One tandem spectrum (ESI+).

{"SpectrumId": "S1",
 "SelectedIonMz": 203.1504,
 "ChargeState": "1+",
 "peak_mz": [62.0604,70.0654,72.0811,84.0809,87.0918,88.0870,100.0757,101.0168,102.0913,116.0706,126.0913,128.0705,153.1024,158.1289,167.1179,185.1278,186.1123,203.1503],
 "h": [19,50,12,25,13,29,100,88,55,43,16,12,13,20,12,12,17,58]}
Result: C8H19N4O2+; most likely C8H18N4O2 as [M+H]+. No structure assigned. Likely class: Carboxylic acids and derivatives. Retention 0.3 min.
Fragment ions: 62.0604 = C2H8NO+ | 70.0654 = C4H8N+ | 72.0811 = C4H10N+ | 84.0809 = C5H10N+ | 87.0918 = C4H11N2+ | 88.0870 = C3H10N3+ | 100.0757 = C5H10NO+ | 102.0913 = C5H12NO+ | 116.0706 = C5H10NO2+ | 126.0913 = C7H12NO+ | 128.0705 = C6H10NO2+ | 158.1289 = C7H16N3O+ | 203.1503 = C8H19N4O2+ (precursor)
Ranked candidates for C8H18N4O2 [M+H]+: Symmetric dimethylarginine, CN=C(NC)NCCCC(N)C(=O)O: 27% | other: 73%

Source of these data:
Source: Homo sapiens
Instrument: Q Exactive
Preparation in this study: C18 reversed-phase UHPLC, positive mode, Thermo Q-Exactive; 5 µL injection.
Study design: Human samples (likely saliva cortisol series) collected at several times of day and profiled by untargeted LC-MS as part of a SEED project. The design supports comparing collection time points within the same subject.
Method: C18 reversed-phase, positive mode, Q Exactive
Time: 10:00
Study: SEED - - part 1 Jan 2018
